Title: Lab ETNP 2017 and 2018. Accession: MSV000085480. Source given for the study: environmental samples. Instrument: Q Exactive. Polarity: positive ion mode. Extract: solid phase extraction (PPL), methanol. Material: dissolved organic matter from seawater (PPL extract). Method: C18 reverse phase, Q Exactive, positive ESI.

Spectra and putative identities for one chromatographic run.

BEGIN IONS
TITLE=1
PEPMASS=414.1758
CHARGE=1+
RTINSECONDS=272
216.1385 100 C14H18NO+ (loss of C5H10O8)
379.1390 72 C19H23O8+ (loss of H2O + NH3)
361.1283 46 C19H21O7+ (loss of 2 H2O + NH3)
333.1335 46 C18H21O6+ (loss of CH7NO3)
397.1501 33 C19H25O9+ (loss of NH3)
315.1223 30 C18H19O5+ (loss of CH9NO4)
351.1445 28 C18H23O7+ (loss of CH5NO2)
319.1182 26 C17H19O6+ (loss of C2H9NO3)
301.1071 25 C17H17O5+ (loss of C2H11NO4)
361.1661 24
287.1278 23 C17H19O4+ (loss of C2H9NO5)
273.1125 21 C16H17O4+ (loss of C3H11NO5)
365.1230 21 C18H21O8+ (loss of CH7NO)
379.1776 19
347.1135 18 C18H19O7+ (loss of CH9NO2)
255.1015 17 C16H15O3+ (loss of C3H13NO6)
315.1592 17
343.1176 17 C19H19O6+ (loss of H9NO3)
227.1067 17 C15H15O2+ (loss of C4H13NO7)
414.1765 16 precursor
245.1173 16 C15H17O3+ (loss of C4H11NO6)
291.1229 15 C16H19O5+ (loss of C3H9NO4)
END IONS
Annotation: Composition C19H28NO9+; not identified further. Estimated probability 1.00.

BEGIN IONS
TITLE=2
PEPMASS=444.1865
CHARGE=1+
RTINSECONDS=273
391.1382 100 C20H23O8+ (loss of 2 H2O + NH3)
409.1508 99 C20H25O9+ (loss of H2O + NH3)
363.1441 87 C19H23O7+ (loss of CH7NO3)
331.1178 61 C18H19O6+ (loss of C2H11NO4)
345.1333 58 C19H21O6+ (loss of CH9NO4)
349.1287 56 C18H21O7+ (loss of C2H9NO3)
303.1225 45 C17H19O5+ (loss of C3H11NO5)
381.1585 45
285.1123 45 C17H17O4+ (loss of C3H13NO6)
373.1251 42
377.1229 40 C19H21O8+ (loss of CH9NO2)
313.1068 39 C18H17O5+ (loss of C2H13NO5)
427.1654 37
289.1070 36
359.1122 35 C19H19O7+ (loss of CH11NO3)
243.1023 33 C15H15O3+
317.1385 33 C18H21O5+ (loss of C2H9NO5)
317.1021 32 C17H17O6+ (loss of C3H13NO4)
363.1059 31
395.1350 31 C19H23O9+ (loss of CH7NO)
257.1175 30
271.0967 30
END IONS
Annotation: C20H30NO10+; most likely C20H26O10 as [M+NH4]+. No structure assigned. Estimated probability 0.97.

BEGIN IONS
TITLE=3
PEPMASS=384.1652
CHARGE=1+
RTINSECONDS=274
349.1283 100 C18H21O7+ (loss of H2O + NH3)
367.1388 83 C18H23O8+ (loss of NH3)
303.1224 56 C17H19O5+ (loss of CH7NO3)
331.1173 48 C18H19O6+ (loss of 2 H2O + NH3)
321.1335 46 C17H21O6+ (loss of CH5NO2)
349.1655 40
331.1544 38
384.1648 35 precursor
285.1121 34 C17H17O4+ (loss of CH9NO4)
275.1277 34 C16H19O4+ (loss of C2H7NO4)
367.1770 31
289.1070 29 C16H17O5+ (loss of C2H9NO3)
366.1573 29
257.1174 28 C16H17O3+ (loss of C2H9NO5)
243.1017 27 C15H15O3+ (loss of C3H11NO5)
215.1069 25 C14H15O2+ (loss of C4H11NO6)
303.1586 23
352.1397 22 C17H22NO7+ (loss of CH4O)
310.1283 22 C15H20NO6+ (loss of C3H6O2)
229.1226 21 C15H17O2+ (loss of C3H9NO6)
335.1163 20
271.0962 20 C16H15O4+ (loss of C2H11NO4)
END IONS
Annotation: Composition C18H26NO8+; not identified further. Estimated probability 1.00.

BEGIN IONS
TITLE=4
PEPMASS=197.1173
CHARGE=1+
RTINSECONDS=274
179.1066 100 C11H15O2+ (loss of H2O)
197.1171 75 precursor
135.1167 55 C10H15+ (loss of CH2O3)
107.0855 39 C8H11+ (loss of C3H6O3)
133.1012 38 C10H13+ (loss of CH2O2 + H2O)
161.0961 32 C11H13O+ (loss of 2 H2O)
93.0699 11 C7H9+ (loss of C4H8O3)
105.0699 7 C8H9+ (loss of C3H8O3)
151.1118 6 C10H15O+ (loss of CH2O2)
119.0855 5 C9H11+ (loss of C2H6O3)
121.0648 4 C8H9O+ (loss of C3H8O2)
91.0542 4 C7H7+ (loss of C4H10O3)
137.0960 4 C9H13O+ (loss of C2H4O2)
109.1012 4 C8H13+ (loss of C3H4O3)
137.0597 3 C8H9O2+ (loss of C3H8O)
95.0491 3 C6H7O+ (loss of C5H10O2)
END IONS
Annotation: Level 2: Loliolide | C11H16O3 | [M+H]+ | CC1(C)CC(O)CC2(C)OC(=O)C=C12

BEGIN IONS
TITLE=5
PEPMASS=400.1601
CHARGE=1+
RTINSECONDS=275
365.1230 100 C18H21O8+ (loss of H2O + NH3)
337.1279 69 C17H21O7+ (loss of CH5NO2)
365.1603 66
347.1493 65
383.1333 64 C18H23O9+ (loss of NH3)
319.1175 59 C17H19O6+ (loss of CH7NO3)
347.1119 49 C18H19O7+ (loss of 2 H2O + NH3)
305.1016 40 C16H17O6+ (loss of C2H9NO3)
319.1538 36
301.1065 35 C17H17O5+ (loss of CH9NO4)
301.1432 35
259.0968 34 C15H15O4+ (loss of C3H11NO5)
273.1123 33 C16H17O4+ (loss of C2H9NO5)
287.0916 32 C16H15O5+ (loss of C2H11NO4)
287.1273 31 C17H19O4+ (loss of CH7NO5)
329.1384 29
231.1021 28 C14H15O3+ (loss of C4H11NO6)
277.1073 26 C15H17O5+ (loss of C3H9NO4)
383.1716 26
241.1220 25 C16H17O2+ (loss of C2H9NO7)
351.1074 23 C17H19O8+ (loss of CH7NO)
291.1225 23 C16H19O5+ (loss of C2H7NO4)
END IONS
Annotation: C18H26NO9+; most likely C18H22O9 as [M+NH4]+. No structure assigned. Estimated probability 0.99.

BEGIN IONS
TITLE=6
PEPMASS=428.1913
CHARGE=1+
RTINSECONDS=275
375.1435 100 C20H23O7+ (loss of 2 H2O + NH3)
393.1552 98 C20H25O8+ (loss of H2O + NH3)
393.1165 72
347.1492 69 C19H23O6+ (loss of CH7NO3)
329.1380 57 C19H21O5+ (loss of CH9NO4)
347.1117 55 C18H19O7+ (loss of C2H11NO2)
315.1221 46 C18H19O5+ (loss of C2H11NO4)
411.1178 45
287.1275 44 C17H19O4+ (loss of C3H11NO5)
333.1333 43 C18H21O6+ (loss of C2H9NO3)
365.1221 43 C18H21O8+ (loss of C2H9NO)
357.1331 42 C20H21O6+ (loss of H9NO3)
269.1170 40 C17H17O3+ (loss of C3H13NO6)
301.1429 38 C18H21O4+ (loss of C2H9NO5)
411.1761 38
365.1600 36 C19H25O7+ (loss of CH5NO2)
273.1113 35
301.1066 35 C17H17O5+ (loss of C3H13NO4)
333.0960 34 C17H17O7+ (loss of C3H13NO2)
287.0910 30
375.1058 30
283.1323 30 C18H19O3+ (loss of C2H11NO6)
END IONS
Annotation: C20H30NO9+; most likely C20H26O9 as [M+NH4]+. No structure assigned. Estimated probability 0.98.

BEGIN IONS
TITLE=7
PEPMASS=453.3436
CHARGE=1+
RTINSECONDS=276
453.3434 100 precursor
435.3330 38 C24H43N4O3+ (loss of H2O)
213.1962 19 C12H25N2O+
196.1697 16 C12H22NO+
326.2799 16 C18H36N3O2+ (loss of C6H9NO2)
100.1121 15 C6H14N+
322.2486 11 C18H32N3O2+ (loss of C6H13NO2)
114.0913 10 C6H12NO+
210.1489 4 C12H20NO2+
320.1858 4
308.2692 4 C18H34N3O+ (loss of C6H11NO3)
309.2537 4 C18H33N2O2+ (loss of C6H12N2O2)
223.1444 3 C12H19N2O2+
339.2757 3 C18H35N4O2+ (loss of C6H10O2)
209.1647 3 C12H21N2O+
117.1385 2 C6H17N2+
192.1382 2 C12H18NO+
96.0809 2 C6H10N+
340.2592 2 C18H34N3O3+ (loss of C6H11NO)
195.1491 2 C11H19N2O+
269.1172 2
226.1908 2 C12H24N3O+
END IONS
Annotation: C24H45N4O4+; most likely C24H44N4O4 as [M+H]+. No structure assigned. Estimated probability 0.97.
Chance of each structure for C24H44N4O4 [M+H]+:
O=C1CCCCCNC(=O)CCCCCNC(=O)CCCCC(=O)NCCCCCCN1 (in silico) (0.09)
O=C1CCCCC(=O)NCCCCCCNC(=O)CCCCC(=O)NCCCCCCN1 (0.08)
O=C1CCCCCNC(=O)CCCCCNC(=O)CCCCCNC(=O)CCCCCN1 (0.06)
not listed (0.77)

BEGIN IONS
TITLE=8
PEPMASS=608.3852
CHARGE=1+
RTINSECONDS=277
89.0598 100 C4H9O2+
133.0860 72 C6H13O3+
177.1118 21 C8H17O4+
87.0440 16 C4H7O2+
591.3553 4
125.0596 4 C7H9O2+
131.0708 3
END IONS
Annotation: Best structure, with high confidence: HO-PEG13-OH, OCCOCCOCCOCCOCCOCCOCCOCCOCCOCCOCCOCCOCCO (C26H54O14, [M+NH4]+). Likely class: Organooxygen compounds. Estimated probability 0.94.
Chance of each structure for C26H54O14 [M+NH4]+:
HO-PEG13-OH, OCCOCCOCCOCCOCCOCCOCCOCCOCCOCCOCCOCCOCCO (0.94)
not listed (0.06)

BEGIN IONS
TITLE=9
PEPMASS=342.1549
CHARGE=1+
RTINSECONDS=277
325.1279 100 C16H21O7+ (loss of NH3)
307.1170 97 C16H19O6+ (loss of H2O + NH3)
279.1225 54 C15H19O5+ (loss of CH5NO2)
261.1122 49 C15H17O4+ (loss of CH7NO3)
289.1069 48 C16H17O5+ (loss of 2 H2O + NH3)
324.1450 47 C16H22NO6+ (loss of H2O)
310.1283 39 C15H20NO6+ (loss of CH4O)
307.1535 36
247.0967 34 C14H15O4+ (loss of C2H9NO3)
289.1430 32
264.1230 28 C14H18NO4+ (loss of C2H6O3)
342.1556 27 precursor
292.1180 25 C15H18NO5+ (loss of CH6O2)
201.0913 25 C13H13O2+ (loss of C3H11NO5)
215.1069 25 C14H15O2+ (loss of C2H9NO5)
243.1012 24 C15H15O3+ (loss of CH9NO4)
219.1020 24 C13H15O3+ (loss of C3H9NO4)
275.0913 22 C15H15O5+ (loss of CH9NO2)
217.1225 22 C14H17O2+ (loss of C2H7NO5)
325.1660 22
265.1072 21 C14H17O5+ (loss of C2H7NO2)
233.1177 19 C14H17O3+ (loss of C2H7NO4)
END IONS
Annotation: Composition C16H24NO7+; not identified further. Estimated probability 1.00.

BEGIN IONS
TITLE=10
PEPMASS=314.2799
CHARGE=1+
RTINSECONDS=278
314.2797 100 precursor
100.1121 39 C6H14N+
198.1488 37 C11H20NO2+ (loss of C6H16N2)
170.1539 21 C10H20NO+ (loss of C7H16N2O)
209.1648 15
227.1755 7 C12H23N2O2+ (loss of C5H13N)
296.2692 3 C17H34N3O+ (loss of H2O)
88.1121 3 C5H14N+
117.1386 2 C6H17N2+ (loss of C11H19NO2)
83.0857 2 C6H11+
85.0649 1
282.0968 1
209.1217 1
END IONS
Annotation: C17H36N3O2+; most likely C17H35N3O2 as [M+H]+. No structure assigned. Estimated probability 0.98.
Chance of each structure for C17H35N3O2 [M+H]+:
CCCCCNC(=O)CCCCC(=O)NCCCCCCN (in silico) (0.20)
not listed (0.80)

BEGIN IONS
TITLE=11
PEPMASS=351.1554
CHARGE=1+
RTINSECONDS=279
301.1180 100 C16H17N2O4+ (loss of CH6O2)
273.1237 55 C15H17N2O3+ (loss of C2H6O3)
256.0968 48 C15H14NO3+ (loss of C2H9NO3)
351.1538 41 precursor
333.1424 41
319.1288 36 C16H19N2O5+ (loss of CH4O)
284.0916 27 C16H14NO4+ (loss of CH9NO2)
316.1180 19 C17H18NO5+ (loss of H2O + NH3)
302.1018 16 C16H16NO5+ (loss of CH7NO)
274.1071 16 C15H16NO4+ (loss of C2H7NO2)
239.0700 15 C15H11O3+ (loss of C2H12N2O3)
164.0704 11 C9H10NO2+ (loss of C8H13NO4)
287.1287 11
227.1066 8 C15H15O2+ (loss of C2H8N2O4)
291.1317 8
305.1401 8
334.1279 8 C17H20NO6+ (loss of NH3)
315.1241 7
241.1220 7 C16H17O2+ (loss of CH6N2O4)
185.0963 6 C13H13O+ (loss of C4H10N2O5)
145.1012 6 C11H13+
245.1149 6
END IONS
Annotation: C17H23N2O6+; most likely C17H22N2O6 as [M+H]+. No structure assigned. Estimated probability 0.72.

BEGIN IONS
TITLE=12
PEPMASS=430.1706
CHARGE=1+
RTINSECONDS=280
395.1335 100 C19H23O9+ (loss of H2O + NH3)
349.1281 78 C18H21O7+ (loss of CH7NO3)
377.1223 71 C19H21O8+ (loss of 2 H2O + NH3)
377.1606 55
335.1123 54 C17H19O7+ (loss of C2H9NO3)
317.1017 50 C17H17O6+ (loss of C2H11NO4)
303.1226 46 C17H19O5+ (loss of C2H9NO5)
367.1390 46 C18H23O8+ (loss of CH5NO2)
331.1169 46 C18H19O6+ (loss of CH9NO4)
289.1068 40 C16H17O5+ (loss of C3H11NO5)
359.1494 38
331.1542 37
395.1720 37
271.0964 37 C16H15O4+ (loss of C3H13NO6)
363.1049 37
321.1336 36 C17H21O6+ (loss of C2H7NO4)
359.1117 32 C19H19O7+ (loss of H9NO3)
243.1015 32
317.1381 31 C18H21O5+ (loss of CH7NO5)
381.1150 31
285.1116 28 C17H17O4+ (loss of C2H11NO6)
307.1171 28 C16H19O6+ (loss of C3H9NO4)
END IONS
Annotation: C19H28NO10+; most likely C19H24O10 as [M+NH4]+. No structure assigned. Estimated probability 0.97.

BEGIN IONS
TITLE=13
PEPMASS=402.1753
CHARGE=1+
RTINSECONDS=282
367.1387 100 C18H23O8+ (loss of H2O + NH3)
349.1281 76 C18H21O7+ (loss of 2 H2O + NH3)
321.1331 71 C17H21O6+ (loss of CH7NO3)
289.1066 55 C16H17O5+ (loss of C2H11NO4)
339.1441 52 C17H23O7+ (loss of CH5NO2)
307.1169 48 C16H19O6+ (loss of C2H9NO3)
261.1122 41 C15H17O4+ (loss of C3H11NO5)
303.1224 40 C17H19O5+ (loss of CH9NO4)
385.1499 38 C18H25O9+ (loss of NH3)
275.1276 37 C16H19O4+ (loss of C2H9NO5)
353.1230 35 C17H21O8+ (loss of CH7NO)
335.1126 34 C17H19O7+ (loss of CH9NO2)
331.1173 32 C18H19O6+ (loss of H9NO3)
243.1015 31 C15H15O3+ (loss of C3H13NO6)
247.0966 31
317.1021 29 C17H17O6+ (loss of CH11NO3)
293.1018 28 C15H17O6+ (loss of C3H11NO3)
325.1281 27 C16H21O7+ (loss of C2H7NO2)
367.1006 27
279.1222 26 C15H19O5+ (loss of C3H9NO4)
229.1219 25 C15H17O2+ (loss of C3H11NO7)
275.0914 25 C15H15O5+ (loss of C3H13NO4)
END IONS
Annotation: C18H28NO9+; most likely C18H24O9 as [M+NH4]+. No structure assigned. Estimated probability 1.00.

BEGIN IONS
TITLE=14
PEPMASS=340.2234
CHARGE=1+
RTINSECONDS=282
196.1332 100 C11H18NO2+ (loss of C6H12N2O2)
323.1964 75 C17H27N2O4+ (loss of NH3)
114.0550 57 C5H8NO2+
340.2227 15 precursor
213.1598 15 C11H21N2O2+ (loss of C6H9NO2)
295.2012 14 C16H27N2O3+ (loss of CH3NO)
126.0549 10 C6H8NO2+
86.0601 9 C4H8NO+
308.1128 8
262.1078 7
305.1383 7
323.1520 6
290.1026 6
98.0600 6 C5H8NO+
128.0707 5 C6H10NO2+
322.1261 5
323.1134 5
111.0441 4
226.1440 4
287.1275 4
280.1177 4
305.1021 4
END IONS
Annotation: Best ion formula, uncertain: C17H30N3O4+. Estimated probability 0.85.

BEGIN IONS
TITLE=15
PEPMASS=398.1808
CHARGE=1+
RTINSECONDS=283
363.1442 100 C19H23O7+ (loss of H2O + NH3)
164.0706 82 C9H10NO2+
381.1550 79 C19H25O8+ (loss of NH3)
165.0742 76
317.1383 60 C18H21O5+ (loss of CH7NO3)
333.9570 55
345.1335 54 C19H21O6+ (loss of 2 H2O + NH3)
197.0998 52
335.1491 43 C18H23O6+ (loss of CH5NO2)
196.0970 39 C10H14NO3+
138.0551 33
363.1067 30
299.1278 29 C18H19O4+ (loss of CH9NO4)
166.0495 29 C8H8NO3+
303.1228 28 C17H19O5+ (loss of C2H9NO3)
271.1330 24 C17H19O3+ (loss of C2H9NO5)
257.1169 22 C16H17O3+ (loss of C3H11NO5)
398.1805 22 precursor
289.1432 22 C17H21O4+ (loss of C2H7NO4)
275.1277 21 C16H19O4+ (loss of C3H9NO4)
335.1119 21 C17H19O7+ (loss of C2H9NO)
229.1220 20 C15H17O2+ (loss of C4H11NO6)
END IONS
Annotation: Composition C19H28NO8+; not identified further. Estimated probability 1.00.

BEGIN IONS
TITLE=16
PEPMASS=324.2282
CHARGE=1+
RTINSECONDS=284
180.1383 100 C11H18NO+ (loss of C6H12N2O2)
110.0601 73 C6H8NO+
307.2012 51 C17H27N2O3+ (loss of NH3)
324.2262 20 precursor
197.1648 15 C11H21N2O+ (loss of C6H9NO2)
82.0653 10 C5H8N+
292.1182 4
306.1340 4
138.1277 3
END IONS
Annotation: Composition C17H30N3O3+; not identified further. Estimated probability 0.97.

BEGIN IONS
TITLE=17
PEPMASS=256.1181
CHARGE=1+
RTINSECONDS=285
224.0921 100 C11H14NO4+ (loss of CH4O)
114.0914 62 C6H12NO+ (loss of C6H6O4)
96.0808 40 C6H10N+ (loss of C6H8O5)
192.0656 34 C10H10NO3+ (loss of C2H8O2)
206.1177 27
224.1265 25
196.0968 23 C10H14NO3+ (loss of C2H4O2)
228.1596 21
129.0910 14 C7H13O2+ (loss of C5H5NO3)
178.1227 12 C11H16NO+ (loss of CH2O4)
164.0704 11 C9H10NO2+ (loss of C3H8O3)
238.1434 10
256.1177 9 precursor
136.0756 6 C8H10NO+ (loss of C4H8O4)
180.1383 4
122.0602 4
168.1016 4
97.0647 3
END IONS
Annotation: C12H18NO5+; most likely C12H17NO5 as [M+H]+. No structure assigned. Estimated probability 0.93.

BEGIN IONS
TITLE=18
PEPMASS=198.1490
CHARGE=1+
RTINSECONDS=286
170.1539 100 C10H20NO+ (loss of CO)
198.1487 21 precursor
88.1121 10 C5H14N+ (loss of C6H6O2)
152.1434 5 C10H18N+ (loss of CH2O2)
85.0649 5 C5H9O+ (loss of C6H11NO)
END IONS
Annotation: Composition C11H20NO2+; not identified further. Estimated probability 1.00.

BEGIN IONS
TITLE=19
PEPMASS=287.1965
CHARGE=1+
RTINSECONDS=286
128.1070 100 C7H14NO+ (loss of C7H13NO3)
255.1703 94 C13H23N2O3+ (loss of CH4O)
83.0857 38 C6H11+
145.1336 19 C7H17N2O+ (loss of C7H10O3)
287.1985 16 precursor
111.0441 11 C6H7O2+ (loss of C8H20N2O2)
227.1756 11 C12H23N2O2+ (loss of C2H4O2)
100.1121 9 C6H14N+ (loss of C8H13NO4)
259.2016 8 C13H27N2O3+ (loss of CO)
115.0755 5 C6H11O2+ (loss of C8H16N2O2)
114.0914 4 C6H12NO+ (loss of C8H15NO3)
209.0803 4
129.0546 4
143.0704 4
237.1600 4
83.0493 3
210.1494 3
END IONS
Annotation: Composition C14H27N2O4+; not identified further. Estimated probability 1.00.

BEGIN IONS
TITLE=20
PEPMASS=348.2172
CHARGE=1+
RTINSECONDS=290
348.2177 100 precursor
304.1905 29 C18H26NO3+ (loss of C2H4O)
200.1433 14 C14H18N+ (loss of C6H12O4)
272.2007 14 C18H26NO+ (loss of C2H4O3)
187.1355 9 C13H17N+•
302.2108 8 C19H28NO2+ (loss of CH2O2)
146.0963 6 C10H12N+
172.1119 4 C12H14N+ (loss of C8H16O4)
313.1281 4
214.1591 3 C15H20N+ (loss of C5H10O4)
295.1176 3
253.1069 3
188.1431 3 C13H18N+ (loss of C7H12O4)
267.1227 3
330.1709 3
281.1019 3
249.1116 3 C14H17O4+ (loss of C6H13N)
235.0968 2 C13H15O4+ (loss of C7H15N)
186.1276 2 C13H16N+ (loss of C7H14O4)
158.0961 2 C11H12N+ (loss of C9H18O4)
193.0856 2 C11H13O3+ (loss of C9H17NO)
263.0918 2
END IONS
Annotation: C20H30NO4+; most likely C20H29NO4 as [M+H]+. No structure assigned. Estimated probability 0.71.

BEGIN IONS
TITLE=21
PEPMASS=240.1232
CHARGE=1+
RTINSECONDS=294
162.0913 100 C10H12NO+ (loss of C2H6O3)
222.1125 79 C12H16NO3+ (loss of H2O)
180.1019 72 C10H14NO2+ (loss of C2H4O2)
240.1228 47 precursor
208.0969 14 C11H14NO3+ (loss of CH4O)
152.1068 12 C9H14NO+ (loss of C3H4O3)
190.0858 7 C11H12NO2+ (loss of CH6O2)
134.0962 7 C9H12N+ (loss of C3H6O4)
121.0648 5 C8H9O+ (loss of C4H9NO3)
222.0767 5
98.0965 5 C6H12N+ (loss of C6H6O4)
136.0753 4 C8H10NO+ (loss of C4H8O3)
222.1488 3
190.0495 3
END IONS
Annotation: Composition C12H18NO4+; not identified further. Possibly formed in the source. Estimated probability 1.00.

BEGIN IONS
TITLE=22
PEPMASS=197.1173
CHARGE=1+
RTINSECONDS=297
179.1065 100 C11H15O2+ (loss of H2O)
197.1170 93 precursor
135.1167 56 C10H15+ (loss of CH2O3)
107.0854 37 C8H11+ (loss of C3H6O3)
133.1011 35 C10H13+ (loss of CH2O2 + H2O)
161.0960 30 C11H13O+ (loss of 2 H2O)
93.0698 10 C7H9+ (loss of C4H8O3)
105.0698 7 C8H9+ (loss of C3H8O3)
151.1117 5 C10H15O+ (loss of CH2O2)
121.0647 4 C8H9O+ (loss of C3H8O2)
91.0542 4 C7H7+ (loss of C4H10O3)
137.0959 4 C9H13O+ (loss of C2H4O2)
119.0854 4 C9H11+ (loss of C2H6O3)
109.1011 4 C8H13+ (loss of C3H4O3)
END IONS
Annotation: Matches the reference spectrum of Loliolide. Formula C11H16O3, ion [M+H]+, structure CC1(C)CC(O)CC2(C)OC(=O)C=C12.

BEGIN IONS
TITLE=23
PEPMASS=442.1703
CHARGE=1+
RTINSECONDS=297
407.1333 100 C20H23O9+ (loss of H2O + NH3)
361.1281 69 C19H21O7+ (loss of CH7NO3)
407.1725 68
389.1606 65
389.1213 58
343.1550 55
361.1660 53
379.1391 50 C19H23O8+ (loss of CH5NO2)
347.1121 46 C18H19O7+ (loss of C2H9NO3)
425.1343 45
315.1224 44 C18H19O5+ (loss of C2H9NO5)
329.1387 43 C19H21O5+ (loss of CH7NO5)
301.1063 41 C17H17O5+ (loss of C3H11NO5)
301.1432 39 C18H21O4+ (loss of C2H7NO6)
333.1330 37 C18H21O6+ (loss of C2H7NO4)
283.1327 35 C18H19O3+ (loss of C2H9NO7)
347.1501 35 C19H23O6+ (loss of CH5NO4)
343.1169 35 C19H19O6+ (loss of CH9NO4)
371.1508 34
329.1015 34 C18H17O6+ (loss of C2H11NO4)
287.1275 32 C17H19O4+ (loss of C3H9NO6)
269.1174 32 C17H17O3+ (loss of C3H11NO7)
END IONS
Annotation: C20H28NO10+; most likely C20H24O10 as [M+NH4]+. No structure assigned. Estimated probability 0.96.

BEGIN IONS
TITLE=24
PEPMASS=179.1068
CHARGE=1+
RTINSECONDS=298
179.1066 100 precursor
133.1012 42 C10H13+ (loss of CH2O2)
107.0855 21 C8H11+ (loss of C3H4O2)
161.0961 20 C11H13O+ (loss of H2O)
105.0699 12 C8H9+ (loss of C3H6O2)
119.0855 12 C9H11+ (loss of C2H4O2)
93.0699 10 C7H9+ (loss of C4H6O2)
91.0543 7 C7H7+ (loss of C4H8O2)
151.1119 6 C10H15O+ (loss of CO)
121.0648 5 C8H9O+ (loss of C3H6O)
137.0959 5 C9H13O+ (loss of C2H2O)
133.0650 4 C9H9O+ (loss of C2H6O)
151.0756 4 C9H11O2+ (loss of C2H4)
137.0597 4 C8H9O2+ (loss of C3H6)
119.0492 3 C8H7O+ (loss of C3H8O)
123.0805 3 C8H11O+ (loss of C3H4O)
161.0600 3
95.0491 3 C6H7O+ (loss of C5H8O)
109.1013 3 C8H13+ (loss of C3H2O2)
109.0647 3 C7H9O+ (loss of C4H6O)
135.0805 3 C9H11O+ (loss of C2H4O)
79.0545 3 C6H7+ (loss of C5H8O2)
END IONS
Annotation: Composition C11H15O2+; not identified further. Estimated probability 1.00.

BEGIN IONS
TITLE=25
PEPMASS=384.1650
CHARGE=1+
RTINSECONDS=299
349.1280 100 C18H21O7+ (loss of H2O + NH3)
367.1387 69 C18H23O8+ (loss of NH3)
349.1652 58
321.1330 57 C17H21O6+ (loss of CH5NO2)
303.1222 55 C17H19O5+ (loss of CH7NO3)
331.1171 44 C18H19O6+ (loss of 2 H2O + NH3)
331.1541 42
303.1587 36
285.1480 32
367.1763 30
275.1275 30 C16H19O4+ (loss of C2H7NO4)
289.1069 29 C16H17O5+ (loss of C2H9NO3)
384.1651 28 precursor
352.1386 28 C17H22NO7+ (loss of CH4O)
257.1168 26 C16H17O3+ (loss of C2H9NO5)
261.1122 24 C15H17O4+ (loss of C3H9NO4)
285.1118 24 C17H17O4+ (loss of CH9NO4)
335.1125 24 C17H19O7+ (loss of CH7NO)
243.1013 22 C15H15O3+ (loss of C3H11NO5)
366.1566 22
215.1068 21 C14H15O2+ (loss of C4H11NO6)
317.1025 20 C17H17O6+ (loss of CH9NO2)
END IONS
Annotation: Composition C18H26NO8+; not identified further. Estimated probability 1.00.
